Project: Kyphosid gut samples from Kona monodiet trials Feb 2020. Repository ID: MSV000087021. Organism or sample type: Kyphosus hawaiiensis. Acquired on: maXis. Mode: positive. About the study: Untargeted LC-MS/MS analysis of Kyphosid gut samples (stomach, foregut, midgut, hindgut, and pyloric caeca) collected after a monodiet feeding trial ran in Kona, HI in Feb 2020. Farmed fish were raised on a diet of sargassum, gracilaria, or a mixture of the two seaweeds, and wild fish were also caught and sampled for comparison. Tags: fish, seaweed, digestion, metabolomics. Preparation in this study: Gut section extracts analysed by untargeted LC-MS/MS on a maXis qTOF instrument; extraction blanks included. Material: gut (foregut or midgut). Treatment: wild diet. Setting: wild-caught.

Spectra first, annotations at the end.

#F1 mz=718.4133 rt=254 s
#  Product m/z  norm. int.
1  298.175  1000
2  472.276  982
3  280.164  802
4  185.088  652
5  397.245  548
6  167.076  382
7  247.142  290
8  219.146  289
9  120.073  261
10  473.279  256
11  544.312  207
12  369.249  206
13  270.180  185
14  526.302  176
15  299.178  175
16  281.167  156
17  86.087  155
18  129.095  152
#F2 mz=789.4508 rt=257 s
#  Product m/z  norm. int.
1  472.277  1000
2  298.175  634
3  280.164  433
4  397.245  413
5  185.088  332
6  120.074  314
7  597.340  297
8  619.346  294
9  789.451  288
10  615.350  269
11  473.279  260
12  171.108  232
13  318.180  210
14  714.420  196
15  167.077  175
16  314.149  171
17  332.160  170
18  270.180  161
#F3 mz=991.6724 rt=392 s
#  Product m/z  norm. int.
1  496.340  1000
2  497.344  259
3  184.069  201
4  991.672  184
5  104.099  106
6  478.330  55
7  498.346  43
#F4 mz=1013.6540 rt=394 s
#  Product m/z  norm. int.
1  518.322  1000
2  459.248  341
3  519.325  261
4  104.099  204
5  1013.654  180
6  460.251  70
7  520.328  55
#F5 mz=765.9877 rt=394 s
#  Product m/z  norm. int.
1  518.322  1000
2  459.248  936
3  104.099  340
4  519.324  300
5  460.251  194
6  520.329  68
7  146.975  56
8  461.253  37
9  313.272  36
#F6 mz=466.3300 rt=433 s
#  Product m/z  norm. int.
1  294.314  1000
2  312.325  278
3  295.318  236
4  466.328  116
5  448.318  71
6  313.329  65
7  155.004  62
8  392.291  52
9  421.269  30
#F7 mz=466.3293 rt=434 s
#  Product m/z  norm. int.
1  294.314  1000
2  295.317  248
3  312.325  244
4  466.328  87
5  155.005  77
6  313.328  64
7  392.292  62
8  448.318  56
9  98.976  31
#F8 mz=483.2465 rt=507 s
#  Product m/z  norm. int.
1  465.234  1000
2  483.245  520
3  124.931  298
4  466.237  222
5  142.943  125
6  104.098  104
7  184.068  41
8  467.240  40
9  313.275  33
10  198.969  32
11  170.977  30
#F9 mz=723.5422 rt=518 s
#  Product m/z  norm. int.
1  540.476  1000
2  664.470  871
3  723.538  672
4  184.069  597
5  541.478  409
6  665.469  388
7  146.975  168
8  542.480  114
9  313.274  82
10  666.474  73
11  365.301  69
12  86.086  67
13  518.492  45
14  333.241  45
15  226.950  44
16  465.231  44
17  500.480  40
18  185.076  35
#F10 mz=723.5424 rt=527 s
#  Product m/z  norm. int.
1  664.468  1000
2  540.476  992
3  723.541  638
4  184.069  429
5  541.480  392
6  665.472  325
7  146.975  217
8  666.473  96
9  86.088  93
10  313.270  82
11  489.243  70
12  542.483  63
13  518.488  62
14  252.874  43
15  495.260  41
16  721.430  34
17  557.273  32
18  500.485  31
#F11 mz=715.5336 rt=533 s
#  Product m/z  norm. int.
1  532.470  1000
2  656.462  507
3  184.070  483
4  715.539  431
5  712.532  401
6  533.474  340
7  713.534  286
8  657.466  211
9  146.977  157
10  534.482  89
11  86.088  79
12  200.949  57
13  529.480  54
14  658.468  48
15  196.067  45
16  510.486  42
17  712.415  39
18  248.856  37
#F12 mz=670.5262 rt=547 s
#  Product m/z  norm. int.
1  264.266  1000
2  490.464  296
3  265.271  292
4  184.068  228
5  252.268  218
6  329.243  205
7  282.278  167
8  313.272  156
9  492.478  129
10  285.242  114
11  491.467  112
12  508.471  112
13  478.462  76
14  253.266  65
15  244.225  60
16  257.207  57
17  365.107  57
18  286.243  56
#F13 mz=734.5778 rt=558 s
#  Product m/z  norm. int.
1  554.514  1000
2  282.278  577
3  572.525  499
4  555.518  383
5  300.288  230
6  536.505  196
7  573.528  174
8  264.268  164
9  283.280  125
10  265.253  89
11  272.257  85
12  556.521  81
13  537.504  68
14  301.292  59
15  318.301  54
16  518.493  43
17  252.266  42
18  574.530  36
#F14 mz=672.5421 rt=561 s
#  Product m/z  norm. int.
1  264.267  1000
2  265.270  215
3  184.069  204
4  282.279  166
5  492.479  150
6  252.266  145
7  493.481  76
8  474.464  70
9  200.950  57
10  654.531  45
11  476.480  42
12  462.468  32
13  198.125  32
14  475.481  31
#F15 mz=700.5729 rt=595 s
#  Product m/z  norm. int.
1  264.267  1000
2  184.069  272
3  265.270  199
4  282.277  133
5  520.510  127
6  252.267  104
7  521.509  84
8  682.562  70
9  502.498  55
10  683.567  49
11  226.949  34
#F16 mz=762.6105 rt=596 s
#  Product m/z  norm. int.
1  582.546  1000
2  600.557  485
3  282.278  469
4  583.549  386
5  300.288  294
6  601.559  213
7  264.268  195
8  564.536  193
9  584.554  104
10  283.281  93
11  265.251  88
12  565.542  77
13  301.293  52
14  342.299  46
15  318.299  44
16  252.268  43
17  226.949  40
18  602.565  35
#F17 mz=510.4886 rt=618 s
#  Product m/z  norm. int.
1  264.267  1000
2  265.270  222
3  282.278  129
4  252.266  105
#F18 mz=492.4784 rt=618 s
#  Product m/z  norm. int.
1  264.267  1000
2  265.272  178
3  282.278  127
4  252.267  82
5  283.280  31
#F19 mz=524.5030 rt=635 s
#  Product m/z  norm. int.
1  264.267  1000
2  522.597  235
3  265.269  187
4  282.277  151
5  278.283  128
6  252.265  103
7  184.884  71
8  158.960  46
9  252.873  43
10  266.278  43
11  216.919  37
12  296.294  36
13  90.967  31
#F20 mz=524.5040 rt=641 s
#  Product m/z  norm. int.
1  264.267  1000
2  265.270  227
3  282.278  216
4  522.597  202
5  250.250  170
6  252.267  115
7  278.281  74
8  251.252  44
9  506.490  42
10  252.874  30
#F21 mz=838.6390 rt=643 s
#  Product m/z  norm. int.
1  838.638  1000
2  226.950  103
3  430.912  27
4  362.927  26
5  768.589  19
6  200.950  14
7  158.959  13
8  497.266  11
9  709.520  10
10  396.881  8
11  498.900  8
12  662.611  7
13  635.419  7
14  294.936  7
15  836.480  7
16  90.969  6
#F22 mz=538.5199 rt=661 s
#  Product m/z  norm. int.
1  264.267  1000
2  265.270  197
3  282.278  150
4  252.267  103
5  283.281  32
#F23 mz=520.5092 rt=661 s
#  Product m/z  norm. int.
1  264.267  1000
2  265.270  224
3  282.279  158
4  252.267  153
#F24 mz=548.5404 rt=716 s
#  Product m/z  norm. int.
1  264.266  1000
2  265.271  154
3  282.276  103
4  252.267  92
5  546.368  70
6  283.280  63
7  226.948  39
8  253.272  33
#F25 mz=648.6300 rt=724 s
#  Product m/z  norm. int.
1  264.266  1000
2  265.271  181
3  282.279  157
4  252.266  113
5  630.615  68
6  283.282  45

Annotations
F1 (718.4133): Likely formula C35H55N7O9 ([M+H]+, ion C35H56N7O9+). Likely class: Polypeptides.
Annotated peaks: 219.146 = C8H19N4O3+ | 270.180 = C11H22N6O2+• | 472.276 = C21H38N5O7+ | 544.312 = C28H42N5O6+ (C7H14N2O3 lost)
Possible structures for C35H55N7O9 [M+H]+ (probability): CC(C)CC(NC(=O)C(CO)NC(=O)C1CCCN1C(=O)C(Cc1ccccc1)NC(=O)C(N)C(C)C)C(=O)NC(C(=O)NCC(=O)O)C(C)C (in silico): 0.14 | not listed: 0.86
F2 (789.4508): Likely formula C38H60N8O10 ([M+H]+, ion C38H61N8O10+).
Annotated peaks: 270.180 = C11H22N6O2+• | 314.149 = C17H20N3O3+ | 332.160 = C17H22N3O4+ | 472.277 = C21H38N5O7+ | 714.420 = C36H56N7O8+ (C2H5NO2 lost) | 789.451 = C38H61N8O10+ (precursor)
F3 (991.6724): Composition C48H101N2O14P2+; not identified further.
F4 (1013.6540): Composition C48H100N2NaO14P2+; not identified further.
F5 (765.9877): No annotation.
F6 (466.3300): Likely formula C23H48NO6P ([M+H]+, ion C23H49NO6P+).
Annotated peaks: 294.314 = C20H40N+ (C3H9O6P lost) | 312.325 = C20H42NO+ (C3H7O5P lost) | 392.291 = C20H43NO4P+ (C3H6O2 lost) | 448.318 = C23H47NO5P+ (H2O lost) | 466.328 = C23H49NO6P+ (precursor)
Possible structures for C23H48NO6P [M+H]+ (probability): CCCCCCCCC=CCCCCCCCCNCCOP(=O)(O)OCC(O)CO (in silico): 0.09 | not listed: 0.91
F7 (466.3293): Likely formula C23H48NO6P ([M+H]+, ion C23H49NO6P+). Likely class: Glycerophospholipids.
Annotated peaks: 294.314 = C20H40N+ (C3H9O6P lost) | 312.325 = C20H42NO+ (C3H7O5P lost) | 392.292 = C20H43NO4P+ (C3H6O2 lost) | 448.318 = C23H47NO5P+ (H2O lost) | 466.328 = C23H49NO6P+ (precursor)
Possible structures for C23H48NO6P [M+H]+ (probability): CCCCCCCCC=CCCCCCCCCNCCOP(=O)(O)OCC(O)CO (in silico): 0.09 | not listed: 0.91
F8 (483.2465): Not annotated.
F9 (723.5422): Likely formula C39H77N2O6P ([M+Na]+, ion C39H77N2NaO6P+). Likely class: Sphingolipids.
Annotated peaks: 333.241 = C19H34NaO3+ | 664.470 = C36H68NNaO6P+ (C3H9N lost) | 723.538 = C39H77N2NaO6P+ (precursor)
F10 (723.5424): Likely formula C39H77N2O6P ([M+Na]+, ion C39H77N2NaO6P+). Likely class: Sphingolipids.
Annotated peaks: 518.488 = C32H65NNaO2+ | 664.468 = C36H68NNaO6P+ (C3H9N lost) | 723.541 = C39H77N2NaO6P+ (precursor)
F11 (715.5336): Likely formula C37H77N2O7P ([M+Na]+, ion C37H77N2NaO7P+).
Annotated peaks: 510.486 = C32H64NO3+ | 656.462 = C34H68NNaO7P+ (C3H9N lost)
F12 (670.5262): Lipid: HexCer 18:1;O2/14:1 (C38H71NO8, [M+H]+).
Annotated peaks: 252.268 = C17H34N+ | 282.278 = C18H36NO+ | 285.242 = C17H33O3+ | 313.272 = C19H37O3+ | 478.462 = C31H60NO2+ (C7H12O6 lost) | 490.464 = C32H60NO2+ (C6H12O6 lost) | 492.478 = C32H62NO2+ (C6H10O6 lost) | 508.471 = C32H62NO3+ (C6H10O5 lost)
F13 (734.5778): Likely formula C40H79NO10 ([M+H]+, ion C40H80NO10+).
Annotated peaks: 264.268 = C18H34N+ | 265.253 = C18H33O+ | 272.257 = C16H34NO2+ | 282.278 = C18H36NO+ | 318.301 = C18H40NO3+ | 536.505 = C34H66NO3+ (C6H14O7 lost) | 537.504 = C38H65O+ (C2H15NO9 lost) | 554.514 = C34H68NO4+ (C6H12O6 lost) | 572.525 = C34H70NO5+ (C6H10O5 lost)
F14 (672.5421): HexCer 18:1;O2/14:0, C38H73NO8, [M+H]+; hexosylceramide by its class-specific fragments.
Annotated peaks: 282.279 = C18H36NO+ | 476.480 = C32H62NO+ (C6H12O7 lost) | 492.479 = C32H62NO2+ (C6H12O6 lost) | 654.531 = C38H72NO7+ (H2O lost)
F15 (700.5729): [M+H]+ of HexCer 18:1;O2/16:0, C40H77NO8 (rule-based lipid annotation).
Annotated peaks: 502.498 = C34H64NO+ (C6H14O7 lost) | 520.510 = C34H66NO2+ (C6H12O6 lost) | 521.509 = C38H65+ (C2H13NO8 lost) | 682.562 = C40H76NO7+ (H2O lost)
F16 (762.6105): Likely formula C42H83NO10 ([M+H]+, ion C42H84NO10+).
Annotated peaks: 252.268 = C17H34N+ | 264.268 = C18H34N+ | 282.278 = C18H36NO+ | 318.299 = C18H40NO3+ | 342.299 = C20H40NO3+ | 564.536 = C36H70NO3+ (C6H14O7 lost) | 582.546 = C36H72NO4+ (C6H12O6 lost) | 600.557 = C36H74NO5+ (C6H10O5 lost)
F17 (510.4886): Head-group and chain ions give ceramide: Cer 18:1;O2/14:0, C32H63NO3, [M+H]+. Double-bond positions are not determined.
Annotated peaks: 282.278 = C18H36NO+
F18 (492.4784): ceramide; Cer 18:1;O2/14:0; C32H63NO3; [M+H-H2O]+.
Annotated peaks: 282.278 = C18H36NO+
F19 (524.5030): Lipid: Cer 18:1;O2/15:0 (C33H65NO3, [M+H]+). Double-bond positions are not determined.
Annotated peaks: 278.283 = C19H36N+
F20 (524.5040): Cer 18:1;O2/15:0, C33H65NO3, [M+H]+; ceramide by its class-specific fragments.
Annotated peaks: 282.278 = C18H36NO+
F21 (838.6390): No annotation.
F22 (538.5199): [M+H]+ of Cer 18:1;O2/16:0, C34H67NO3 (rule-based lipid annotation).
Annotated peaks: 282.278 = C18H36NO+
F23 (520.5092): ceramide; Cer 18:1;O2/16:0; C34H67NO3; [M+H-H2O]+.
Annotated peaks: 282.279 = C18H36NO+
F24 (548.5404): Head-group and chain ions give ceramide: Cer 18:1;O2/18:0, C36H71NO3, [M+H-H2O]+.
Annotated peaks: 252.267 = C17H34N+
F25 (648.6300): Cer 18:1;O2/24:1, C42H81NO3, [M+H]+; ceramide by its class-specific fragments.
Annotated peaks: 282.279 = C18H36NO+
